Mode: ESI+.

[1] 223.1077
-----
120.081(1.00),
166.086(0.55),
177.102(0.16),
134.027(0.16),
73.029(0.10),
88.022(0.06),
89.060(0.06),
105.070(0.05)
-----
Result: Putatively Glycyl-L-phenylalanine (C11H14N2O3, [M+H]+): NCC(=O)NC(Cc1ccccc1)C(=O)O A positional isomer or stereoisomer could give the same spectrum. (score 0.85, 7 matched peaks). RT 52 s.
Annotated peaks: 120.081 C8H10N+ phenylalanine immonium; 166.086 C9H12NO2+ (*NC(Cc1ccccc1)C(=O)O); 177.102 C10H13N2O+

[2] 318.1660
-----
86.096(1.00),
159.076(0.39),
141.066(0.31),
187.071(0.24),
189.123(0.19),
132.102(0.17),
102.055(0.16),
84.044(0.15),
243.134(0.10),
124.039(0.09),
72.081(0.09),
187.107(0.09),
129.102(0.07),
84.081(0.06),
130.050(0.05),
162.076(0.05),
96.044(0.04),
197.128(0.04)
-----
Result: C13H24N3O6+; most likely C13H23N3O6 as [M+H]+. No structure assigned. (p = 0.98). RT 42 s.
Possible structures for C13H23N3O6 [M+H]+ (probability): Glu-Gly-Ile, CCC(C)C(NC(=O)CNC(=O)C(N)CCC(=O)O)C(=O)O: 9%; Glu-Gly-Leu, CC(C)CC(NC(=O)CNC(=O)C(N)CCC(=O)O)C(=O)O: 4%; Gly-Glu-Ile, CCC(C)C(NC(=O)C(CCC(=O)O)NC(=O)CN)C(=O)O: 4%; Gly-Glu-Leu, CC(C)CC(NC(=O)C(CCC(=O)O)NC(=O)CN)C(=O)O: 3%; something else: 80%
Annotated peaks: 72.081 C4H10N+; 84.044 C4H6NO+; 84.081 C5H10N+; 86.096 C5H12N+; 96.044 C5H6NO+; 102.055 C4H8NO2+; 124.039 C6H6NO2+; 129.102 C6H13N2O+; 130.050 C5H8NO3+; 132.102 C6H14NO2+; 141.066 C6H9N2O2+; 159.076 C6H11N2O3+; 162.076 C6H12NO4+; 187.071 C7H11N2O4+; 187.107 C8H15N2O3+; 189.123 C8H17N2O3+; 197.128 C10H17N2O2+; 243.134 C11H19N2O4+

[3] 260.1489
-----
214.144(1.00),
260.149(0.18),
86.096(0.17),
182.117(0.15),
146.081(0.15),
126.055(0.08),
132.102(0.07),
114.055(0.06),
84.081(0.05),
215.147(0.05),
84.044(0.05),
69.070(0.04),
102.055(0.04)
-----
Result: C12H22NO5+; most likely C12H21NO5 as [M+H]+. No structure assigned. Likely class: Carboxylic acids and derivatives. (p = 0.97). RT 70 s.
Annotated peaks: 69.070 C5H9+; 84.044 C4H6NO+; 84.081 C5H10N+; 86.096 C5H12N+; 102.055 C4H8NO2+; 114.055 C5H8NO2+; 126.055 C6H8NO2+; 132.102 C6H14NO2+; 146.081 C6H12NO3+; 182.117 C10H16NO2+; 214.144 C11H20NO3+; 260.149 C12H22NO5+ precursor

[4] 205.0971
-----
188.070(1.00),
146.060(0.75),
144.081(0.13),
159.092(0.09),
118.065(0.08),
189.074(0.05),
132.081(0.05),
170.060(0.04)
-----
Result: Level 2: Tryptophan | C11H12N2O2 | [M+H]+ | NC(Cc1c[nH]c2ccccc12)C(=O)O The spectrum does not separate it from O=C(O)CNCc1c[nH]c2ccccc12. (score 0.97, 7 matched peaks). RT 43 s.
Annotated peaks: 118.065 C8H8N+; 132.081 C9H10N+; 144.081 C10H10N+; 146.060 C9H8NO+; 159.092 C10H11N2+; 170.060 C11H8NO+; 188.070 C11H10NO2+

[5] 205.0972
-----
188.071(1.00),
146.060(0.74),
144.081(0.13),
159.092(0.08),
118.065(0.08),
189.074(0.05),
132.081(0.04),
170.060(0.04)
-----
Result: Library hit: Tryptophan; C11H12N2O2; [M+H]+; NC(Cc1c[nH]c2ccccc12)C(=O)O. The isomer O=C(O)CNCc1c[nH]c2ccccc12 fits about as well. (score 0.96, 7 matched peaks). RT 64 s.
Annotated peaks: 118.065 C8H8N+; 132.081 C9H10N+; 144.081 C10H10N+; 146.060 C9H8NO+; 159.092 C10H11N2+; 170.060 C11H8NO+; 188.071 C11H10NO2+

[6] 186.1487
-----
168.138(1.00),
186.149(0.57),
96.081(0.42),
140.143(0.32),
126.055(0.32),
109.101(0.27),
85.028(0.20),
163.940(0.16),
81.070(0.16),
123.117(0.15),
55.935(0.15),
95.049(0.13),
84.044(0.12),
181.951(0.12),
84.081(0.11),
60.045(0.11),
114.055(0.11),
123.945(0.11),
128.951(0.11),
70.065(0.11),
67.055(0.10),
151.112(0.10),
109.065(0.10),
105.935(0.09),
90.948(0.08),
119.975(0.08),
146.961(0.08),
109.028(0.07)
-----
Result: Ion formula C10H20NO2+; adduct and structure open. (p = 1.00). RT 76 s.
Annotated peaks: 60.045 C2H6NO+; 67.055 C5H7+; 70.065 C4H8N+; 81.070 C6H9+; 84.044 C4H6NO+; 84.081 C5H10N+; 85.028 C4H5O2+; 95.049 C6H7O+; 96.081 C6H10N+; 109.065 C7H9O+; 109.101 C8H13+; 114.055 C5H8NO2+; 123.117 C9H15+; 140.143 C9H18N+; 151.112 C10H15O+; 168.138 C10H18NO+; 186.149 C10H20NO2+ precursor

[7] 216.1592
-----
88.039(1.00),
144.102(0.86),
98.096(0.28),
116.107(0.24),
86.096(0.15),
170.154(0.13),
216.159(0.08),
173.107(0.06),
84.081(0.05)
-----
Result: C11H22NO3+; most likely C11H21NO3 as [M+H]+. No structure assigned. (p = 0.94). RT 58 s.
Annotated peaks: 84.081 C5H10N+; 86.096 C5H12N+; 88.039 C3H6NO2+; 98.096 C6H12N+; 116.107 C6H14NO+; 144.102 C7H14NO2+; 170.154 C10H20NO+; 216.159 C11H22NO3+ precursor

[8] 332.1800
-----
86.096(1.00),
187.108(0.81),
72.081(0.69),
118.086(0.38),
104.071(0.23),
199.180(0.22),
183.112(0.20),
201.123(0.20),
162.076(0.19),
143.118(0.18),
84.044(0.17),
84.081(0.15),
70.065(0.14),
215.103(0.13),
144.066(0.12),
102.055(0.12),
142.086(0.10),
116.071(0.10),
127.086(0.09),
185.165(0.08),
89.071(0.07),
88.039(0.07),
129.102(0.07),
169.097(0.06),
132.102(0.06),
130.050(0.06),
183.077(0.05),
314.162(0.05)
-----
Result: C14H26N3O6+; most likely C14H25N3O6 as [M+H]+. No structure assigned. (p = 0.94). RT 49 s.
Possible structures for C14H25N3O6 [M+H]+ (probability): Asp-Val-Val, CC(C)C(NC(=O)C(NC(=O)C(N)CC(=O)O)C(C)C)C(=O)O: 14%; something else: 86%
Annotated peaks: 70.065 C4H8N+; 72.081 C4H10N+; 84.044 C4H6NO+; 84.081 C5H10N+; 86.096 C5H12N+; 88.039 C3H6NO2+; 89.071 C3H9N2O+; 102.055 C4H8NO2+; 104.071 C4H10NO2+; 116.071 C5H10NO2+; 118.086 C5H12NO2+; 127.086 C6H11N2O+; 129.102 C6H13N2O+; 130.050 C5H8NO3+; 132.102 C6H14NO2+; 142.086 C7H12NO2+; 143.118 C7H15N2O+; 144.066 C6H10NO3+; 162.076 C6H12NO4+; 169.097 C8H13N2O2+; 183.077 C8H11N2O3+; 183.112 C9H15N2O2+; 185.165 C10H21N2O+; 187.108 C8H15N2O3+; 199.180 C11H23N2O+; 201.123 C9H17N2O3+; 215.103 C9H15N2O4+

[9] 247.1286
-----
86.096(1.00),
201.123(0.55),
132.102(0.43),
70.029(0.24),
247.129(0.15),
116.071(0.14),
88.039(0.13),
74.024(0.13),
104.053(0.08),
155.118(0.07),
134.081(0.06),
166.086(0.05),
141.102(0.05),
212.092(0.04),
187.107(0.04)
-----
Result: C10H19N2O5+; most likely C10H18N2O5 as [M+H]+. No structure assigned. (p = 0.97). RT 42 s.
Possible structures for C10H18N2O5 [M+H]+ (probability): beta-Aspartylleucine, CC(C)CC(NC(=O)CC(N)C(=O)O)C(=O)O: 43%; Asp-Ile, CCC(C)C(NC(=O)C(N)CC(=O)O)C(=O)O: 3%; something else: 54%
Annotated peaks: 70.029 C3H4NO+; 74.024 C2H4NO2+; 86.096 C5H12N+; 88.039 C3H6NO2+; 116.071 C5H10NO2+; 132.102 C6H14NO2+; 134.081 C5H12NO3+; 141.102 C7H13N2O+; 155.118 C8H15N2O+; 166.086 C9H12NO2+; 187.107 C8H15N2O3+; 201.123 C9H17N2O3+; 212.092 C10H14NO4+; 247.129 C10H19N2O5+ precursor

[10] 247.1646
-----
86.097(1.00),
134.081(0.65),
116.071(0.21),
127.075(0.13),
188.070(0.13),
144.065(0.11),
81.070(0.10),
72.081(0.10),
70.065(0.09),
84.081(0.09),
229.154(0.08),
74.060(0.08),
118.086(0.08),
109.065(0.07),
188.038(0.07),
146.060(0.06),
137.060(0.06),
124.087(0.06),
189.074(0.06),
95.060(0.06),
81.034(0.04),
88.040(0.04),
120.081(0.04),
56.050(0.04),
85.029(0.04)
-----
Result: C11H23N2O4+; most likely C11H22N2O4 as [M+H]+. No structure assigned. Likely class: Carboxylic acids and derivatives. (p = 0.95). RT 61 s.
Annotated peaks: 56.050 C3H6N+; 70.065 C4H8N+; 72.081 C4H10N+; 74.060 C3H8NO+; 81.034 C5H5O+; 81.070 C6H9+; 84.081 C5H10N+; 85.029 C4H5O2+; 86.097 C5H12N+; 88.040 C3H6NO2+; 95.060 C5H7N2+; 109.065 C7H9O+; 116.071 C5H10NO2+; 118.086 C5H12NO2+; 120.081 C8H10N+; 127.075 C7H11O2+; 134.081 C5H12NO3+; 137.060 C8H9O2+; 144.065 C6H10NO3+; 229.154 C11H21N2O3+

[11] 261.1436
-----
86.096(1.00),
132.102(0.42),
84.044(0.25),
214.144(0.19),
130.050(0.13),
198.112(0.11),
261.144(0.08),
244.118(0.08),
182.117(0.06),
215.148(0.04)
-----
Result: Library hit: gamma-Glutamylleucine; C11H20N2O5; [M+H]+; CC(C)CC(NC(=O)CCC(N)C(=O)O)C(=O)O. Regioisomers cannot be ruled out by MS2. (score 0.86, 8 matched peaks). RT 52 s.
Annotated peaks: 84.044 C4H6NO+; 86.096 C5H12N+; 130.050 C5H8NO3+; 132.102 C6H14NO2+; 198.112 C10H16NO3+; 244.118 C11H18NO5+; 261.144 C11H21N2O5+ precursor

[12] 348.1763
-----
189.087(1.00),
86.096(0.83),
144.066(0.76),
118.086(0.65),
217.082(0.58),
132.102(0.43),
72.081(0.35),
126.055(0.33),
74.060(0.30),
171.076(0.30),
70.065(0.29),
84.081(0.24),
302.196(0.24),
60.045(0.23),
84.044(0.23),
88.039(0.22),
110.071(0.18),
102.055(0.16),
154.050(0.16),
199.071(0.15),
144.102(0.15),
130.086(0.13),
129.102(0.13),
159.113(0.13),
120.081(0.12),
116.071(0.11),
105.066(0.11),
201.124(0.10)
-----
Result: C14H26N3O7+; most likely C14H25N3O7 as [M+H]+. No structure assigned. (p = 0.96). RT 43 s.
Possible structures for C14H25N3O7 [M+H]+ (probability): Asp-Thr-Leu, CC(C)CC(NC(=O)C(NC(=O)C(N)CC(=O)O)C(C)O)C(=O)O: 9%; Asp-Thr-Ile, CCC(C)C(NC(=O)C(NC(=O)C(N)CC(=O)O)C(C)O)C(=O)O: 8%; something else: 83%
Annotated peaks: 60.045 C2H6NO+; 70.065 C4H8N+; 72.081 C4H10N+; 74.060 C3H8NO+; 84.044 C4H6NO+; 84.081 C5H10N+; 86.096 C5H12N+; 88.039 C3H6NO2+; 102.055 C4H8NO2+; 105.066 C3H9N2O2+; 110.071 C5H8N3+; 116.071 C5H10NO2+; 118.086 C5H12NO2+; 120.081 C8H10N+; 126.055 C6H8NO2+; 129.102 C6H13N2O+; 130.086 C6H12NO2+; 132.102 C6H14NO2+; 144.066 C6H10NO3+; 144.102 C7H14NO2+; 154.050 C7H8NO3+; 159.113 C7H15N2O2+; 171.076 C7H11N2O3+; 189.087 C7H13N2O4+; 199.071 C8H11N2O4+; 201.124 C9H17N2O3+; 217.082 C8H13N2O5+

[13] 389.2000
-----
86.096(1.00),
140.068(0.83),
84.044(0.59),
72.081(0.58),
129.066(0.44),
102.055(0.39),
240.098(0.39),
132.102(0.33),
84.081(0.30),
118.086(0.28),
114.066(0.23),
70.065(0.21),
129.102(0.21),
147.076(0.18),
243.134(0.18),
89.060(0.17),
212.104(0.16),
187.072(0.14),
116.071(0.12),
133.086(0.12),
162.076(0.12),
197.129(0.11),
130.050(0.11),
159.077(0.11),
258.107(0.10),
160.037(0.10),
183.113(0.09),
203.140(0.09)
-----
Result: C16H29N4O7+; most likely C16H28N4O7 as [M+H]+. No structure assigned. (p = 0.92). RT 52 s.
Annotated peaks: 70.065 C4H8N+; 72.081 C4H10N+; 84.044 C4H6NO+; 84.081 C5H10N+; 86.096 C5H12N+; 89.060 C4H9O2+; 102.055 C4H8NO2+; 114.066 C4H8N3O+; 116.071 C5H10NO2+; 118.086 C5H12NO2+; 129.066 C5H9N2O2+; 129.102 C6H13N2O+; 130.050 C5H8NO3+; 132.102 C6H14NO2+; 133.086 C6H13O3+; 147.076 C5H11N2O3+; 159.077 C6H11N2O3+; 162.076 C6H12NO4+; 183.113 C9H15N2O2+; 197.129 C10H17N2O2+; 203.140 C9H19N2O3+; 212.104 C9H14N3O3+; 240.098 C10H14N3O4+; 243.134 C11H19N2O4+; 258.107 C10H16N3O5+

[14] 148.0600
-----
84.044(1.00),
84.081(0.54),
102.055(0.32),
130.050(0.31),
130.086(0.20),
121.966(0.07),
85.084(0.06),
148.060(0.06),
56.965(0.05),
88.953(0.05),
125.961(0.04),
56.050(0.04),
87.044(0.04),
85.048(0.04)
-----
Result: Level 3: C5H9NO4 | [M+H]+ | glutamic acid or isomer | NC(CCC(=O)O)C(=O)O. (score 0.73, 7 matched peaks). RT 63 s.
Annotated peaks: 56.050 C3H6N+; 84.044 C4H6NO+; 102.055 C4H8NO2+; 130.050 C5H8NO3+; 148.060 C5H10NO4+ precursor

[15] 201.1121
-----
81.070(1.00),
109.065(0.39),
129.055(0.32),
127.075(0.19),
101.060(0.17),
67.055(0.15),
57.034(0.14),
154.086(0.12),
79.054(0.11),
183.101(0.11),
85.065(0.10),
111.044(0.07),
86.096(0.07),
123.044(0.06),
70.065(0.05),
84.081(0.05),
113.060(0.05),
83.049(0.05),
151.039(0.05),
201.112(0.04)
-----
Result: Ion formula C10H17O4+; adduct and structure open. (p = 1.00). RT 65 s.
Annotated peaks: 57.034 C3H5O+; 67.055 C5H7+; 79.054 C6H7+; 81.070 C6H9+; 83.049 C5H7O+; 85.065 C5H9O+; 101.060 C5H9O2+; 109.065 C7H9O+; 111.044 C6H7O2+; 113.060 C6H9O2+; 123.044 C7H7O2+; 127.075 C7H11O2+; 129.055 C6H9O3+; 183.101 C10H15O3+; 201.112 C10H17O4+ precursor

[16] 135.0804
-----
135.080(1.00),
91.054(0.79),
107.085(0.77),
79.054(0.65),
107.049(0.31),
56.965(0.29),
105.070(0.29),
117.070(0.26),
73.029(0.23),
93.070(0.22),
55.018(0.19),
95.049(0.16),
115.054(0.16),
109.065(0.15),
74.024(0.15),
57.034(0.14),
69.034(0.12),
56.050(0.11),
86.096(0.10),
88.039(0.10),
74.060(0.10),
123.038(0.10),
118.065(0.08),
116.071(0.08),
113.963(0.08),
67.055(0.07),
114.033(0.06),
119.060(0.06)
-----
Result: Formula only (level 4): ion C9H11O+; adduct uncertain. RT 64 s.
Annotated peaks: 55.018 C3H3O+; 57.034 C3H5O+; 67.055 C5H7+; 69.034 C4H5O+; 79.054 C6H7+; 91.054 C7H7+; 93.070 C7H9+; 95.049 C6H7O+; 105.070 C8H9+; 107.049 C7H7O+; 107.085 C8H11+; 109.065 C7H9O+; 117.070 C9H9+; 135.080 C9H11O+ precursor

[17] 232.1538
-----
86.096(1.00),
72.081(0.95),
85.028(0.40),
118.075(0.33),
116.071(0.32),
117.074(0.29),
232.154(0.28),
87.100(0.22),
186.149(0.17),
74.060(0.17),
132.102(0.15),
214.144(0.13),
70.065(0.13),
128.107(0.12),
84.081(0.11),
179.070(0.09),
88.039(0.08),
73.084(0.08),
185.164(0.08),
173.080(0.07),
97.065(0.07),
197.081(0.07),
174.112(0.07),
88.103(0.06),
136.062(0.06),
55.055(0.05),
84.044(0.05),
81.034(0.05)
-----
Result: Ion formula C11H22NO4+; adduct and structure open. (p = 1.00). RT 48 s.
Annotated peaks: 55.055 C4H7+; 70.065 C4H8N+; 72.081 C4H10N+; 74.060 C3H8NO+; 81.034 C5H5O+; 84.044 C4H6NO+; 84.081 C5H10N+; 85.028 C4H5O2+; 86.096 C5H12N+; 88.039 C3H6NO2+; 97.065 C6H9O+; 116.071 C5H10NO2+; 128.107 C7H14NO+; 132.102 C6H14NO2+; 173.080 C8H13O4+; 174.112 C8H16NO3+; 186.149 C10H20NO2+; 214.144 C11H20NO3+; 232.154 C11H22NO4+ precursor

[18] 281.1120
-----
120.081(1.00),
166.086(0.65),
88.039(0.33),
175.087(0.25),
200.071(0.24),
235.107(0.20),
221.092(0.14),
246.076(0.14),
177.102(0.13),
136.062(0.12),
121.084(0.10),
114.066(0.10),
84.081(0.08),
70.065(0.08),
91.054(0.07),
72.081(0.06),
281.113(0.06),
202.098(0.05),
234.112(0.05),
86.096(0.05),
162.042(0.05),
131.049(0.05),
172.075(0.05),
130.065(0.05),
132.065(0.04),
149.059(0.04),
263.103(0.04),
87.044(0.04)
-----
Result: C13H16N2O5, [M+H]+: Asp-Phe or an isomer (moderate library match). c1cccc(CC(NC(=O)C(N)CC(=O)O)C(=O)O)c1. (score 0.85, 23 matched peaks). RT 51 s.
Annotated peaks: 88.039 C3H6NO2+; 91.054 C7H7+; 120.081 C8H10N+; 130.065 C9H8N+; 131.049 C9H7O+; 149.059 C9H9O2+; 166.086 C9H12NO2+; 172.075 C11H10NO+; 175.087 C10H11N2O+; 200.071 C12H10NO2+; 221.092 C11H13N2O3+; 235.107 C12H15N2O3+; 246.076 C13H12NO4+; 263.103 C13H15N2O4+; 281.113 C13H17N2O5+ precursor

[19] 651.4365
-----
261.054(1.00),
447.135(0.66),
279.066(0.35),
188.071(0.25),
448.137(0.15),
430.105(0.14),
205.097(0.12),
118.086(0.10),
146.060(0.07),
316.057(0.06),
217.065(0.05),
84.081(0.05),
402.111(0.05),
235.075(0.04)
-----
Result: Not annotated. RT 55 s.

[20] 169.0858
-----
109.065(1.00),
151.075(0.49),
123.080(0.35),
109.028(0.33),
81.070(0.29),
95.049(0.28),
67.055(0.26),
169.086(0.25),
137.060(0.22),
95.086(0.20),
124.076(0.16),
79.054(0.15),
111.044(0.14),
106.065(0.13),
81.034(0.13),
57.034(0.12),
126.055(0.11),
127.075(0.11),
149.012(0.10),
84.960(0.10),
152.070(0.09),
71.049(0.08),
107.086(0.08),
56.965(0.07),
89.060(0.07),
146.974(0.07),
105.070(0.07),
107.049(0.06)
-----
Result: C9H13O3+; most likely C9H12O3 as [M+H]+. No structure assigned. (p = 0.91). RT 62 s.
Annotated peaks: 57.034 C3H5O+; 67.055 C5H7+; 71.049 C4H7O+; 79.054 C6H7+; 81.034 C5H5O+; 81.070 C6H9+; 89.060 C4H9O2+; 95.049 C6H7O+; 95.086 C7H11+; 105.070 C8H9+; 107.049 C7H7O+; 107.086 C8H11+; 109.028 C6H5O2+; 109.065 C7H9O+; 111.044 C6H7O2+; 123.080 C8H11O+; 127.075 C7H11O2+; 137.060 C8H9O2+; 151.075 C9H11O2+; 169.086 C9H13O3+ precursor

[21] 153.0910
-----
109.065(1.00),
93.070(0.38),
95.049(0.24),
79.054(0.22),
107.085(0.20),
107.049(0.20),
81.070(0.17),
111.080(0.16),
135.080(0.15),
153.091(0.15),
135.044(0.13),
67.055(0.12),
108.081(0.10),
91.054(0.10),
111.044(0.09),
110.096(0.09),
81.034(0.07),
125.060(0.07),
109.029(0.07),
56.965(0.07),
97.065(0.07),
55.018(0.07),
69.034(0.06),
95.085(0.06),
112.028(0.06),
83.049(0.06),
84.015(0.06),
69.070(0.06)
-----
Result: Ion formula C9H13O2+; adduct and structure open. (p = 1.00). RT 63 s.
Annotated peaks: 55.018 C3H3O+; 67.055 C5H7+; 69.034 C4H5O+; 69.070 C5H9+; 79.054 C6H7+; 81.034 C5H5O+; 81.070 C6H9+; 83.049 C5H7O+; 91.054 C7H7+; 93.070 C7H9+; 95.049 C6H7O+; 95.085 C7H11+; 97.065 C6H9O+; 107.049 C7H7O+; 107.085 C8H11+; 109.029 C6H5O2+; 109.065 C7H9O+; 111.044 C6H7O2+; 111.080 C7H11O+; 125.060 C7H9O2+; 135.080 C9H11O+; 153.091 C9H13O2+ precursor

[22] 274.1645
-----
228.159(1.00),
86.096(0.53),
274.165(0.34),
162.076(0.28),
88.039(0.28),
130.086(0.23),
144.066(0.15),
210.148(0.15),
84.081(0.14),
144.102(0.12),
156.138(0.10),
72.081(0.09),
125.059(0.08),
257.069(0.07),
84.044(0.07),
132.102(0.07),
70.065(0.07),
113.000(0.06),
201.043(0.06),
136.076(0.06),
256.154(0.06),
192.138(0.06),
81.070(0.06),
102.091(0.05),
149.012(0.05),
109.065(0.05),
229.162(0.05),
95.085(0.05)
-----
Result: C13H24NO5+; most likely C13H23NO5 as [M+H]+. No structure assigned. (p = 0.97). RT 73 s.
Possible structures for C13H23NO5 [M+H]+ (probability): aminoadipic-acid-C7:0, CCCCCCC(=O)NC(CCCC(=O)O)C(=O)O (in silico): 10%; CC(C)CC(NC(=O)CCCCCC(=O)O)C(=O)O (in silico): 7%; Glu-C8:0, CCCCCCCC(=O)NC(CCC(=O)O)C(=O)O: 5%; something else: 78%
Annotated peaks: 70.065 C4H8N+; 72.081 C4H10N+; 81.070 C6H9+; 84.044 C4H6NO+; 84.081 C5H10N+; 86.096 C5H12N+; 88.039 C3H6NO2+; 95.085 C7H11+; 102.091 C5H12NO+; 109.065 C7H9O+; 125.059 C7H9O2+; 130.086 C6H12NO2+; 132.102 C6H14NO2+; 136.076 C8H10NO+; 144.066 C6H10NO3+; 144.102 C7H14NO2+; 156.138 C9H18NO+; 162.076 C6H12NO4+; 192.138 C12H18NO+; 210.148 C12H20NO2+; 228.159 C12H22NO3+; 256.154 C13H22NO4+; 274.165 C13H24NO5+ precursor

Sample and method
Source given for the study: environmental samples
Instrument: Q Exactive
Preparation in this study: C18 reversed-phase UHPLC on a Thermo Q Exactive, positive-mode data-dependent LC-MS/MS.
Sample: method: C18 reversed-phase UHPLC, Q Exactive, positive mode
Project: EMP 500 Metabolomics
Keywords: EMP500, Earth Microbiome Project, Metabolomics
